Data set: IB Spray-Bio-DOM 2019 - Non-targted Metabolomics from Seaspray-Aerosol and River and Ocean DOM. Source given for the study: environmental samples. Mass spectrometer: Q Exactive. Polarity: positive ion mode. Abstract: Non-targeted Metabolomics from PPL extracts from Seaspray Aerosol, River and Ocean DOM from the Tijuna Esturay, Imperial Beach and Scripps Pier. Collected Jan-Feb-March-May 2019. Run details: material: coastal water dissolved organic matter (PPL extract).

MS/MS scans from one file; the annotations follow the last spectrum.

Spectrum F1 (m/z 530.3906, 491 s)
strong (>30%): 89.0599 [C4H9O2+] 103.0756 [C5H11O2+] 115.1120 [C7H15O+] 133.0862 [C6H13O3+] 159.1383 [C9H19O2+]
medium (5-30%): 87.0443 [C4H7O2+] 87.0807 [C5H11O+] 101.0599 [C5H9O2+] 117.0912 [C6H13O2+] 129.0913 [C7H13O2+] 131.1069 [C7H15O2+] 147.1020 [C7H15O3+] 177.1124 [C8H17O4+] 191.1279 [C9H19O4+] 530.3898 [precursor]
weak (<5%): 85.0653 101.0962 131.0707 [C6H11O3+] 145.1229 175.1330 189.1498 203.1644 [C11H23O3+] 221.1392 235.1551 253.1653 283.1770 399.2595 513.3643 [C25H53O10+ (loss of NH3)]
Spectrum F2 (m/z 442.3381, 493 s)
strong (>30%): 89.0599 [C4H9O2+] 115.1120 [C7H15O+] 117.0912 [C6H13O2+] 133.0862 [C6H13O3+] 173.1541 [C10H21O2+]
medium (5-30%): 85.1014 [C6H13+] 87.0444 [C4H7O2+] 101.0601 [C5H9O2+] 103.0392 [C4H7O3+] 103.0756 [C5H11O2+] 115.0756 [C6H11O2+] 117.0548 [C5H9O3+] 131.0705 [C6H11O3+] 147.1018 [C7H15O3+] 159.1383 [C9H19O2+] 175.1334 [C9H19O3+] 177.1125 [C8H17O4+] 191.1276 [C9H19O4+] 235.1544 [C11H23O5+] 253.1645 [C11H25O6+] 311.2064 [C14H31O7+] 425.3126 [C21H45O8+ (loss of NH3)]
weak (<5%): 87.0807 [C5H11O+] 97.1014 99.0806 [C6H11O+] 101.0963 [C6H13O+] 107.0860 121.1012
Spectrum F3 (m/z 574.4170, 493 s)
strong (>30%): 89.0599 [C4H9O2+] 103.0755 [C5H11O2+] 133.0861 [C6H13O3+] 159.1383 [C9H19O2+]
medium (5-30%): 87.0443 [C4H7O2+] 101.0599 [C5H9O2+] 115.0756 [C6H11O2+] 115.1119 [C7H15O+] 117.0913 [C6H13O2+] 131.0704 [C6H11O3+] 131.1070 [C7H15O2+] 147.1028 [C7H15O3+] 177.1125 [C8H17O4+] 574.4196 [precursor]
weak (<5%): 85.0652 87.0808 101.0963 107.0710 129.0913 [C7H13O2+] 145.1227 161.1174 [C8H17O3+] 173.1178 175.0965 175.1333 191.1281 203.1644 221.1384 297.1917
Spectrum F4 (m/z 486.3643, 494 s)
strong (>30%): 89.0599 [C4H9O2+] 115.1119 [C7H15O+] 133.0861 [C6H13O3+] 173.1540 [C10H21O2+]
medium (5-30%): 87.0444 [C4H7O2+] 101.0600 [C5H9O2+] 101.0964 [C6H13O+] 103.0755 [C5H11O2+] 117.0548 [C5H9O3+] 117.0912 [C6H13O2+] 147.1018 [C7H15O3+] 159.1383 [C9H19O2+] 177.1124 [C8H17O4+] 191.1282 [C9H19O4+] 221.1384 [C10H21O5+] 239.1490 [C10H23O6+] 297.1907 [C13H29O7+] 469.3387 [C23H49O9+ (loss of NH3)] 486.3629 [precursor]
weak (<5%): 87.0806 [C5H11O+] 97.1012 [C7H13+] 107.0702 107.0857 131.0705 [C6H11O3+] 131.1068 279.1796 355.2326 [C16H35O8+] 447.3481
Spectrum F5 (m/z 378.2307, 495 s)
strong (>30%): 126.0222 [C2H8NO3S+]
medium (5-30%): 81.0702 [C6H9+] 95.0857 [C7H11+] 109.1013 [C8H13+] 133.1014 135.0807 [C9H11O+] 179.1069 217.1955 223.1333 235.2061 [C16H27O+] 360.2222
weak (<5%): 79.0545 [C6H7+] 83.0857 [C6H11+] 91.0544 [C7H7+] 93.0701 [C7H9+] 97.1013 [C7H13+] 105.0699 107.0857 [C8H11+] 108.0116 [C2H6NO2S+] 119.0857 121.1014 [C9H13+] 123.1169 [C9H15+] 135.1167 [C10H15+] 137.1329 147.1172 151.1486 161.1329 378.2310 [precursor]
Spectrum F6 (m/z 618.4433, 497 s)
strong (>30%): 89.0600 [C4H9O2+] 103.0754 [C5H11O2+] 133.0861 [C6H13O3+] 159.1382 [C9H19O2+]
medium (5-30%): 87.0444 [C4H7O2+] 87.0806 [C5H11O+] 101.0597 [C5H9O2+] 115.1122 [C7H15O+] 117.0911 [C6H13O2+] 131.1067 [C7H15O2+] 145.1233 [C8H17O2+] 147.1021 [C7H15O3+] 177.1124 [C8H17O4+] 577.7007
weak (<5%): 84.1154 85.0651 203.1662
Spectrum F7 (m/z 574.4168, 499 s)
strong (>30%): 89.0599 [C4H9O2+] 115.1120 [C7H15O+] 133.0862 [C6H13O3+]
medium (5-30%): 87.0443 [C4H7O2+] 101.0599 [C5H9O2+] 103.0756 [C5H11O2+] 105.0699 [C8H9+] 113.0594 [C6H9O2+] 115.0756 [C6H11O2+] 117.0549 [C5H9O3+] 117.0914 [C6H13O2+] 125.0599 [C7H9O2+] 131.0705 [C6H11O3+] 159.1384 [C9H19O2+] 163.8101 173.1541 [C10H21O2+] 177.1124 [C8H17O4+] 239.1492 [C10H23O6+]
weak (<5%): 107.0855 [C8H11+] 123.0806 [C8H11O+] 161.1176 [C8H17O3+] 164.9505 239.7662 266.8700
Spectrum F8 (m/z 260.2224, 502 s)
strong (>30%): 88.0759 [C4H10NO+] 106.0864 [C4H12NO2+]
medium (5-30%): 113.0599 [C6H9O2+] 193.1227 199.1695 [C12H23O2+ (loss of C2H7NO)] 219.1506 242.1220 260.2209 [precursor]
weak (<5%): 81.0702 85.1014 94.0653 [C6H8N+] 95.0859 99.9960 102.0914 137.0713 147.1172 [C11H15+] 165.1278 [C11H17O+ (loss of C3H13NO2)] 200.1518 211.0813 218.1545 225.1486 229.1438 242.1551 242.2121 [C14H28NO2+ (loss of H2O)] 243.1592
Spectrum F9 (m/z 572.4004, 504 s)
strong (>30%): 131.0705 [C6H11O3+]
medium (5-30%): 103.0756 [C5H11O2+] 117.0911 [C6H13O2+] 175.1336 [C9H19O3+] 189.1122 [C9H17O4+]
weak (<5%): 85.0652 99.0802 115.0755 117.0551 133.0862 233.1763 247.1544 305.1957 447.3474
Spectrum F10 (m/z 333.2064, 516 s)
strong (>30%): 93.0700 [C7H9+] 95.0857 [C7H11+] 269.1906 [C19H25O+ (loss of CH2O2 + H2O)] 287.2011 [C19H27O2+ (loss of CH2O2)] 297.1852 [C20H25O2+ (loss of 2 H2O)] 315.1960 [C20H27O3+ (loss of H2O)] 333.2057 [precursor]
medium (5-30%): 81.0700 [C6H9+] 105.0700 [C8H9+] 107.0855 [C8H11+] 109.0653 [C7H9O+] 109.1014 [C8H13+] 119.0858 [C9H11+] 121.0649 [C8H9O+] 121.1014 [C9H13+] 133.1015 [C10H13+] 145.1013 [C11H13+] 149.0964 [C10H13O+] 157.1017 [C12H13+] 159.1174 [C12H15+] 161.0967 [C11H13O+] 171.1173 [C13H15+] 173.1332 [C13H17+] 175.1123 [C12H15O+] 227.1439 [C16H19O+] 241.1594 287.1653 315.1588
Spectrum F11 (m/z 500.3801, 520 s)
strong (>30%): 89.0599 [C4H9O2+] 103.0755 [C5H11O2+] 159.1384 [C9H19O2+]
medium (5-30%): 81.0701 [C6H9+] 83.0858 [C6H11+] 85.0648 [C5H9O+] 87.0443 [C4H7O2+] 87.0806 [C5H11O+] 95.0858 [C7H11+] 101.0599 [C5H9O2+] 101.0964 [C6H13O+] 115.0754 [C6H11O2+] 115.1118 [C7H15O+] 117.0911 [C6H13O2+] 131.0706 [C6H11O3+] 131.1070 [C7H15O2+] 133.0862 [C6H13O3+] 145.1225 [C8H17O2+] 147.1020 [C7H15O3+] 161.1179 [C8H17O3+] 175.1333 [C9H19O3+] 189.1478 191.1285 [C9H19O4+] 203.1652 [C11H23O3+] 205.1435 [C10H21O4+] 483.3474
weak (<5%): 95.0487 [C6H7O+] 109.1013 [C8H13+]
Spectrum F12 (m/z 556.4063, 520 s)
strong (>30%): 115.0756 [C6H11O2+] 117.0912 [C6H13O2+] 175.1333 [C9H19O3+]
medium (5-30%): 97.0651 [C6H9O+] 99.0807 [C6H11O+] 233.1753 [C12H25O4+]
weak (<5%): 81.0703 87.0445 87.0807 93.0698 95.0853 101.0967 [C6H13O+] 109.0654 131.0710 159.1172 173.1175 [C9H17O3+] 173.1323 231.1602 [C12H23O4+] 244.2095 285.8063 447.3508

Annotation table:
F1 (530.3906): Likely formula C25H52O10 ([M+NH4]+, ion C25H56NO10+). Class: Organooxygen compounds.
F2 (442.3381): Likely formula C21H44O8 ([M+NH4]+, ion C21H48NO8+). Class: Organooxygen compounds.
F3 (574.4170): Likely formula C27H56O11 ([M+NH4]+, ion C27H60NO11+). Class: Organooxygen compounds.
F4 (486.3643): Likely formula C23H48O9 ([M+NH4]+, ion C23H52NO9+). Class: Organooxygen compounds.
F5 (378.2307): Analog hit: FA 14:1 amide of taurine | [M+H]+ | delta +44.0262 | +C2H4O. Formula C18H35NO5S, [M+H]+. The formula is firmer than the structure.
F6 (618.4433): Likely formula C29H60O12 ([M+NH4]+, ion C29H64NO12+). Class: Organooxygen compounds.
F7 (574.4168): Likely formula C27H56O11 ([M+NH4]+, ion C27H60NO11+). Class: Organooxygen compounds.
F8 (260.2224): Likely formula C14H29NO3 ([M+H]+, ion C14H30NO3+). Class: Fatty Acyls.
Possible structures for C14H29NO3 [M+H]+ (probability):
  N,N-bis(2-hydroxyethyl)decanamide, CCCCCCCCCC(=O)N(CCO)CCO 0.43
  none of these 0.57
F9 (572.4004): Likely formula C27H54O11 ([M+NH4]+, ion C27H58NO11+). Class: Organooxygen compounds.
Possible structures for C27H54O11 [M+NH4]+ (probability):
  CC(O)COC(C)COC(C)COC(C)COC(C)COC(C)COC(C)COC(C)COC(C)C(=O)O (in silico) 0.21
  CC(O)COC(C)COC(C)COC(C)C(=O)OC(C)COC(C)COC(C)COC(C)COC(C)CO 0.06
  CC(O)COC(C)COC(C)COC(C)COC(C)COC(C)COC(C)COC(C)COCCC(=O)O 0.04
  none of these 0.69
F10 (333.2064): Level 3: related to the [M+H-2H2O]+ ion of a known compound, CC1CCC2(CO)C(C(=O)O)=CCCC2C1(C)CCC(CO)CCO, with +O -H2 (+13.9793 Da). Ion formula C20H29O4+. The link is tentative.
F11 (500.3801): Likely formula C24H50O9 ([M+NH4]+, ion C24H54NO9+). Class: Organooxygen compounds.
F12 (556.4063): Likely formula C27H54O10 ([M+NH4]+, ion C27H58NO10+).
